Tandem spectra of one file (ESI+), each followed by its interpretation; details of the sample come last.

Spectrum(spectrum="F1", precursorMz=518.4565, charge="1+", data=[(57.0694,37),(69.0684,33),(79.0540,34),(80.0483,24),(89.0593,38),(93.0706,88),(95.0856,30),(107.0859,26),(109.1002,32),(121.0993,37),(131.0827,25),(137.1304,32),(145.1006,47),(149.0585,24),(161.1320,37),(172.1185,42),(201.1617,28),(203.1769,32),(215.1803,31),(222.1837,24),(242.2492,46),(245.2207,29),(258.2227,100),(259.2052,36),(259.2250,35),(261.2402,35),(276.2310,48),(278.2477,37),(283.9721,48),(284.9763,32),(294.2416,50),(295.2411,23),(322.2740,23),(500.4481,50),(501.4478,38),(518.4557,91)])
Ion formula probably C33H60NO3+. Estimated probability 0.85. RT 9.4 min.
Peaks: 518.4557 = C33H60NO3+ precursor; 500.4481 = C33H58NO2+; 322.2740 = C20H36NO2+; 294.2416 = C18H32NO2+; 278.2477 = C18H32NO+; 276.2310 = C18H30NO+; 259.2052 = C18H27O+; 258.2227 = C18H28N+; 215.1803 = C16H23+; 161.1320 = C12H17+; 145.1006 = C11H13+; 109.1002 = C8H13+; 107.0859 = C8H11+; 95.0856 = C7H11+; 93.0706 = C7H9+; 79.0540 = C6H7+; 57.0694 = C4H9+

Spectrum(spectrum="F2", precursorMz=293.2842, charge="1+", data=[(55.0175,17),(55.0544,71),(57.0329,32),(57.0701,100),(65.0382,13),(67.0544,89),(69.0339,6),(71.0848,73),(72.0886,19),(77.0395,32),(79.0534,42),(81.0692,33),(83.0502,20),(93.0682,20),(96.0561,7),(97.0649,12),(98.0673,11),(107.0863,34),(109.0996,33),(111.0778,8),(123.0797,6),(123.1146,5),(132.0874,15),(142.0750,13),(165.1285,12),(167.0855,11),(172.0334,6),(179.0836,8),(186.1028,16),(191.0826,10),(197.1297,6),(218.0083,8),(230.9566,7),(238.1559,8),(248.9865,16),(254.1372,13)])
Ion formula C20H37O+; adduct and structure open. Estimated probability 0.96. RT 8.5 min.
Peaks: 123.0797 = C8H11O+; 107.0863 = C8H11+; 97.0649 = C6H9O+; 81.0692 = C6H9+; 79.0534 = C6H7+; 77.0395 = C6H5+; 71.0848 = C5H11+; 69.0339 = C4H5O+; 67.0544 = C5H7+; 65.0382 = C5H5+; 57.0701 = C4H9+; 57.0329 = C3H5O+; 55.0544 = C4H7+; 55.0175 = C3H3O+

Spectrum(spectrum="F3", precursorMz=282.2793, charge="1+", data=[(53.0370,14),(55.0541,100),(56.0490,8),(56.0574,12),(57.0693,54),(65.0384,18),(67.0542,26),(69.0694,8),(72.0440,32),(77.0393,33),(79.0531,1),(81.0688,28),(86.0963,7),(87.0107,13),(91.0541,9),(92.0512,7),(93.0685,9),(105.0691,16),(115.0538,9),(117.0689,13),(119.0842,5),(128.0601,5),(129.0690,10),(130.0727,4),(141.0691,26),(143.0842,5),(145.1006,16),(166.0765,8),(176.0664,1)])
C18H36NO+; most likely C18H35NO as [M+H]+. No structure assigned. Estimated probability 0.96. RT 6.3 min.
Peaks: 105.0691 = C8H9+; 91.0541 = C7H7+; 86.0963 = C5H12N+; 77.0393 = C6H5+; 72.0440 = C3H6NO+; 69.0694 = C5H9+; 67.0542 = C5H7+; 65.0384 = C5H5+; 57.0693 = C4H9+; 56.0490 = C3H6N+; 55.0541 = C4H7+

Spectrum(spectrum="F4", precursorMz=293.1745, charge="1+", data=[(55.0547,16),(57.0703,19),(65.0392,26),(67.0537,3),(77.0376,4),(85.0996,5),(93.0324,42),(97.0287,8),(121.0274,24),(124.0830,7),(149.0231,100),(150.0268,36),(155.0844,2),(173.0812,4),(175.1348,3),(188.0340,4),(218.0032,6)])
C17H25O4+; most likely C17H24O4 as [M+H]+. No structure assigned. Class: Benzene and substituted derivatives. Estimated probability 0.96. RT 9.6 min.
Candidates for C17H24O4 [M+H]+, with the chance of each: monoisononyl phthalate, CC(C)CCCCCCOC(=O)c1ccccc1C(=O)O, p=12%; 2-nonoxycarbonylbenzoic acid, CCCCCCCCCOC(=O)c1ccccc1C(=O)O, p=8%; not listed, p=80%
Peaks: 149.0231 = C8H5O3+; 121.0274 = C7H5O2+; 97.0287 = C5H5O2+; 65.0392 = C5H5+; 57.0703 = C4H9+; 55.0547 = C4H7+

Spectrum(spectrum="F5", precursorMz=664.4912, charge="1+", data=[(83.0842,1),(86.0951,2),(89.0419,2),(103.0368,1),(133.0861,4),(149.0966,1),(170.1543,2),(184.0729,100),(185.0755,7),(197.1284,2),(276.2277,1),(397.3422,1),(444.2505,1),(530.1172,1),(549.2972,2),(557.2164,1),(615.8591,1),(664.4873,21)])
[M+H]+ of PC 27:0, C35H70NO8P (rule-based lipid annotation). RT 4.9 min.

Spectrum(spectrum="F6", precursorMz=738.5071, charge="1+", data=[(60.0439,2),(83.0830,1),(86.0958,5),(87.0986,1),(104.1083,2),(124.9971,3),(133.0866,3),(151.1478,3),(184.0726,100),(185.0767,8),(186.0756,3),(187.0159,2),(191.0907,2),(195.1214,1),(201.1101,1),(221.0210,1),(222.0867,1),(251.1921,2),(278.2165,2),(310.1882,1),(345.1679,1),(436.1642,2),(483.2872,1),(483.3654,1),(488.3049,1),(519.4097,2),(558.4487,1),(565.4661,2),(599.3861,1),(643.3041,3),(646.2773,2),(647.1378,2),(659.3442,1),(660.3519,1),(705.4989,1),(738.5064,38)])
Ion formula C41H73NO8P+; adduct and structure open. Class: Glycerophospholipids. Estimated probability 0.99. RT 4.9 min.
Peaks: 738.5064 = C41H73NO8P+ precursor; 86.0958 = C5H12N+

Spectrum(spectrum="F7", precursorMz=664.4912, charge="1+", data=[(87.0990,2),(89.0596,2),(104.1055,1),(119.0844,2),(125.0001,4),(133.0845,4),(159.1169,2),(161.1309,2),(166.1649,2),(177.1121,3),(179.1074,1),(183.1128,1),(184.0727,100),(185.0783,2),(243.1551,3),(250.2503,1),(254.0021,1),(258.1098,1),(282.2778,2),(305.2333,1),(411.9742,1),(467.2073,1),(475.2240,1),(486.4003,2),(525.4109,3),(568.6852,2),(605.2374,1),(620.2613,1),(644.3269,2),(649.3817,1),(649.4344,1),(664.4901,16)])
Lipid: PC 27:0 (C35H70NO8P, [M+H]+). Sum composition; the individual chains are not resolved. RT 4.9 min.

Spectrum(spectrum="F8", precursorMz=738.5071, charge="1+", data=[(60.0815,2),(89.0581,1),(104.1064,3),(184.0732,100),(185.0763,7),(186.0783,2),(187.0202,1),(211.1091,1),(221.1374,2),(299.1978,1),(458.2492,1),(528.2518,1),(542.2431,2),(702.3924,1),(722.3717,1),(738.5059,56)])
Ion formula C41H73NO8P+; adduct and structure open. Estimated probability 0.99. RT 4.9 min.

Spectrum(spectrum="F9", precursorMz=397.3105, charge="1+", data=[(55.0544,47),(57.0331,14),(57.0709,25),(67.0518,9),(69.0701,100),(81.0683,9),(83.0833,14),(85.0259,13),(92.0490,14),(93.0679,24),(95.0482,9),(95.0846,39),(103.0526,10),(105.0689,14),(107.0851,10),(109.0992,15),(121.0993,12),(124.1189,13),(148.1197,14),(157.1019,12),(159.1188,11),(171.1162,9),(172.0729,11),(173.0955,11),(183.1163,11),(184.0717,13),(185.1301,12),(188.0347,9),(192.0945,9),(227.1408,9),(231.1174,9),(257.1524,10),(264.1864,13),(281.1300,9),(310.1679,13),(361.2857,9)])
Ion formula C27H41O2+; adduct and structure open. Estimated probability 0.92. RT 5.7 min.
Candidates for C27H40O2 [M+H]+, with the chance of each: CC(C)CCCC(C)C1CCC2C3C=CC4=CC(=O)C5OC5C4(C)C3CCC12C, p=13%; not listed, p=87%
Peaks: 264.1864 = C20H24+•; 257.1524 = C17H21O2+; 183.1163 = C14H15+; 173.0955 = C12H13O+; 171.1162 = C13H15+; 157.1019 = C12H13+; 107.0851 = C8H11+; 105.0689 = C8H9+; 95.0846 = C7H11+; 95.0482 = C6H7O+; 69.0701 = C5H9+; 57.0331 = C3H5O+; 55.0544 = C4H7+

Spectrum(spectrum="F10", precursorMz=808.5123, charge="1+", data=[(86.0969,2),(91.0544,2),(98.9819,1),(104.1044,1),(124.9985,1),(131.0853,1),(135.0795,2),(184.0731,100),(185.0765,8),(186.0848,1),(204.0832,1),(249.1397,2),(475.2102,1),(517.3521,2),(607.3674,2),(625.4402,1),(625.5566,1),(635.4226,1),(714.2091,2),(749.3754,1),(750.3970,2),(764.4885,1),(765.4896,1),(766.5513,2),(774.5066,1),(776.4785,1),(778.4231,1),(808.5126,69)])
[M+H]+ of PS 38:6, C44H74NO10P. Estimated probability 0.93. RT 5.7 min.

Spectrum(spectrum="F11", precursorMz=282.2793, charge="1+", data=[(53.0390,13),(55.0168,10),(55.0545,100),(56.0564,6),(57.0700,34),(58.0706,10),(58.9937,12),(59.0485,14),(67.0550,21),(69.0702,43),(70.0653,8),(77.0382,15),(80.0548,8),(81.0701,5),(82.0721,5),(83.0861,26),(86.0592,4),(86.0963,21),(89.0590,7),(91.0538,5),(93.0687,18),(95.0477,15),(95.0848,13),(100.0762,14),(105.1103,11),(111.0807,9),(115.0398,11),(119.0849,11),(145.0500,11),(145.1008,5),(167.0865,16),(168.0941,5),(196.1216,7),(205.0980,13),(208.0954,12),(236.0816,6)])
Ion formula C18H36NO+; adduct and structure open. Estimated probability 0.99. RT 6.5 min.
Candidates for C18H35NO [M+H]+, with the chance of each: azacyclononadecan-2-one, O=C1CCCCCCCCCCCCCCCCCN1, p=34%; not listed, p=66%
Peaks: 119.0849 = C9H11+; 111.0807 = C7H11O+; 100.0762 = C5H10NO+; 95.0848 = C7H11+; 91.0538 = C7H7+; 86.0963 = C5H12N+; 86.0592 = C4H8NO+; 83.0861 = C6H11+; 81.0701 = C6H9+; 77.0382 = C6H5+; 70.0653 = C4H8N+; 69.0702 = C5H9+; 67.0550 = C5H7+; 59.0485 = C3H7O+; 57.0700 = C4H9+; 55.0545 = C4H7+; 53.0390 = C4H5+

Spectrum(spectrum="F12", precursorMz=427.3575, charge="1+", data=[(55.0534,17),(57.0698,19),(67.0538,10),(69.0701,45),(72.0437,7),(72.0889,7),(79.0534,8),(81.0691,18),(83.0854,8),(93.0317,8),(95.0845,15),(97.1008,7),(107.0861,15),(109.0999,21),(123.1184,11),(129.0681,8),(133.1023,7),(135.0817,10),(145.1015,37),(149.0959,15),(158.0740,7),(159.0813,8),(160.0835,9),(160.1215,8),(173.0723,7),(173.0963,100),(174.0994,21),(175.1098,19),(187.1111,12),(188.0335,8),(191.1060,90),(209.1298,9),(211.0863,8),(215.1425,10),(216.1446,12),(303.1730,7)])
Ion formula C29H47O2+; adduct and structure open. Estimated probability 0.91. RT 8.3 min.
Peaks: 215.1425 = C15H19O+; 191.1060 = C12H15O2+; 187.1111 = C13H15O+; 173.0963 = C12H13O+; 159.0813 = C11H11O+; 149.0959 = C10H13O+; 145.1015 = C11H13+; 107.0861 = C8H11+; 97.1008 = C7H13+; 95.0845 = C7H11+; 83.0854 = C6H11+; 81.0691 = C6H9+; 79.0534 = C6H7+; 69.0701 = C5H9+; 67.0538 = C5H7+; 57.0698 = C4H9+; 55.0534 = C4H7+

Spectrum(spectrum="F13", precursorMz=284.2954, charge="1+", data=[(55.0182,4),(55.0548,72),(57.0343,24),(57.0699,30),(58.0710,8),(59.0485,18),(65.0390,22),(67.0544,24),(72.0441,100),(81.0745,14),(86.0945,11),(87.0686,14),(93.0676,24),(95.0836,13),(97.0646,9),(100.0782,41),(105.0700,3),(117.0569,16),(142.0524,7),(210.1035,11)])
C18H38NO+; most likely C18H37NO as [M+H]+. No structure assigned. Estimated probability 0.90. RT 7.7 min.
Peaks: 97.0646 = C6H9O+; 72.0441 = C3H6NO+; 67.0544 = C5H7+; 65.0390 = C5H5+; 59.0485 = C3H7O+; 57.0699 = C4H9+; 57.0343 = C3H5O+; 55.0548 = C4H7+; 55.0182 = C3H3O+

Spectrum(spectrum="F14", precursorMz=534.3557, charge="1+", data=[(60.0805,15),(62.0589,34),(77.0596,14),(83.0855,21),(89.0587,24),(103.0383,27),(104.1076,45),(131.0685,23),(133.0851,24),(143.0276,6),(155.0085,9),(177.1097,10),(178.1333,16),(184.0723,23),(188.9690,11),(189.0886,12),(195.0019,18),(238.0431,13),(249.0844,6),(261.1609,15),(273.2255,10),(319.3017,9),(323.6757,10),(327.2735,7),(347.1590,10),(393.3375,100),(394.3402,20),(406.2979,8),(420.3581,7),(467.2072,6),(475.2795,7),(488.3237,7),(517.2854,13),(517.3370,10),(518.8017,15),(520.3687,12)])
Ion formula C27H53NO7P+; adduct and structure open. Class: Glycerophospholipids. Estimated probability 0.91. RT 5.1 min.
Peaks: 475.2795 = C24H44O7P+; 420.3581 = C23H51NO3P+; 393.3375 = C25H45O3+; 261.1609 = C13H26O3P+; 104.1076 = C5H14NO+; 103.0383 = C4H7O3+; 83.0855 = C6H11+; 77.0596 = C3H9O2+; 60.0805 = C3H10N+

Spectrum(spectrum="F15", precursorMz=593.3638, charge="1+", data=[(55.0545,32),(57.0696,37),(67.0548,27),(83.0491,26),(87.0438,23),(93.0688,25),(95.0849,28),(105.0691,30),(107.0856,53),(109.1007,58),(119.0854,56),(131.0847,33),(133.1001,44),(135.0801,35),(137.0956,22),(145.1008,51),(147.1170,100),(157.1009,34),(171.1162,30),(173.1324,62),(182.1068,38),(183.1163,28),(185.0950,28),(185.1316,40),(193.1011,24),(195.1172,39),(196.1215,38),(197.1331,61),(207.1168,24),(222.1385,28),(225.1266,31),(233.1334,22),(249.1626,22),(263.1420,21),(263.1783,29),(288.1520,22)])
Ion formula probably C40H49O4+. Estimated probability 0.57. RT 8.6 min.
Peaks: 288.1520 = C21H20O+•; 263.1783 = C20H23+; 263.1420 = C19H19O+; 249.1626 = C19H21+; 233.1334 = C18H17+; 225.1266 = C16H17O+; 207.1168 = C16H15+; 197.1331 = C15H17+; 195.1172 = C15H15+; 193.1011 = C15H13+; 185.1316 = C14H17+; 185.0950 = C13H13O+; 183.1163 = C14H15+; 173.1324 = C13H17+; 171.1162 = C13H15+; 157.1009 = C12H13+; 147.1170 = C11H15+; 145.1008 = C11H13+; 137.0956 = C9H13O+; 135.0801 = C9H11O+; 133.1001 = C10H13+; 131.0847 = C10H11+; 119.0854 = C9H11+; 109.1007 = C8H13+; 107.0856 = C8H11+; 105.0691 = C8H9+; 95.0849 = C7H11+; 87.0438 = C4H7O2+; 83.0491 = C5H7O+; 67.0548 = C5H7+; 57.0696 = C4H9+; 55.0545 = C4H7+

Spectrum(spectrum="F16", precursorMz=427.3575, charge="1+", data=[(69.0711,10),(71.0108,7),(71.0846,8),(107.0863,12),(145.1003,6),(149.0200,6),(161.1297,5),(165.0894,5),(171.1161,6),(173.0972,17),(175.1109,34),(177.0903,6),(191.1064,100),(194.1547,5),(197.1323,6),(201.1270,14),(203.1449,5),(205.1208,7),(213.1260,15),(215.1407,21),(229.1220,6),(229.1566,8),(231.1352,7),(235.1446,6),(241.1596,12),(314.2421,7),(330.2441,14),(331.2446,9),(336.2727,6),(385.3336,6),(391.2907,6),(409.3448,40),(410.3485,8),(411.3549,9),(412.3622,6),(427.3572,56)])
Ion formula C29H47O2+; adduct and structure open. Class: Steroids and steroid derivatives. Estimated probability 0.97. RT 8.3 min.
Peaks: 427.3572 = C29H47O2+ precursor; 409.3448 = C29H45O+; 241.1596 = C17H21O+; 229.1220 = C15H17O2+; 201.1270 = C14H17O+; 197.1323 = C15H17+; 191.1064 = C12H15O2+; 177.0903 = C11H13O2+; 175.1109 = C12H15O+; 171.1161 = C13H15+; 145.1003 = C11H13+; 107.0863 = C8H11+; 71.0846 = C5H11+

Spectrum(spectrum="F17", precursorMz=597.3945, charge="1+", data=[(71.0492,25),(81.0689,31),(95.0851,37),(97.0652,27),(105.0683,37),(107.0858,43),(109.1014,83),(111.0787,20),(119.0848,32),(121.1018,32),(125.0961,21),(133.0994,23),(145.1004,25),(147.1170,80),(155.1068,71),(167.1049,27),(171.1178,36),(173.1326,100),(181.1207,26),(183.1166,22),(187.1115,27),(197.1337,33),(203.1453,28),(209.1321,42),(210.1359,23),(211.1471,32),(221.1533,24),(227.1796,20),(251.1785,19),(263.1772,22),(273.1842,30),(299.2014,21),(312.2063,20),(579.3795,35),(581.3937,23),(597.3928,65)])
Ion formula C40H53O4+; adduct and structure open. Class: Prenol lipids. Estimated probability 0.93. RT 8.2 min.
Peaks: 597.3928 = C40H53O4+ precursor; 299.2014 = C20H27O2+; 273.1842 = C18H25O2+; 251.1785 = C19H23+; 227.1796 = C17H23+; 221.1533 = C14H21O2+; 211.1471 = C16H19+; 209.1321 = C16H17+; 187.1115 = C13H15O+; 183.1166 = C14H15+; 173.1326 = C13H17+; 155.1068 = C9H15O2+; 147.1170 = C11H15+; 145.1004 = C11H13+; 125.0961 = C8H13O+; 121.1018 = C9H13+; 119.0848 = C9H11+; 109.1014 = C8H13+; 107.0858 = C8H11+; 97.0652 = C6H9O+; 95.0851 = C7H11+; 81.0689 = C6H9+; 71.0492 = C4H7O+

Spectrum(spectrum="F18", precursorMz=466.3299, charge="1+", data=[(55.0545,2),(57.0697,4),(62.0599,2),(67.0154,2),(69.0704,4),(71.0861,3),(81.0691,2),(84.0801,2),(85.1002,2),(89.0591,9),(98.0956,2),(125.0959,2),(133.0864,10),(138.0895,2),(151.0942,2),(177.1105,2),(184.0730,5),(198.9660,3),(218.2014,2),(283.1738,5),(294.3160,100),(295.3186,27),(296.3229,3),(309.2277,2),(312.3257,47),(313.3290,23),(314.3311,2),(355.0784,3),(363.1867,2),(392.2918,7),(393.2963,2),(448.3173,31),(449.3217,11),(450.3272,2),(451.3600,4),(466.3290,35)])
C23H49NO6P+; most likely C23H48NO6P as [M+H]+. No structure assigned. Estimated probability 0.94. RT 4.9 min.
Peaks: 466.3290 = C23H49NO6P+ precursor; 448.3173 = C23H47NO5P+; 392.2918 = C20H43NO4P+; 312.3257 = C20H42NO+; 294.3160 = C20H40N+

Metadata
Sample origin: Tunicata
Instrument: 6545 Q-TOF LC/MS
Preparation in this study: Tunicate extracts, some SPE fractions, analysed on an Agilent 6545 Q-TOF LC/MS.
Material: tunicate
Method: Agilent 6545 Q-TOF LC/MS
Title: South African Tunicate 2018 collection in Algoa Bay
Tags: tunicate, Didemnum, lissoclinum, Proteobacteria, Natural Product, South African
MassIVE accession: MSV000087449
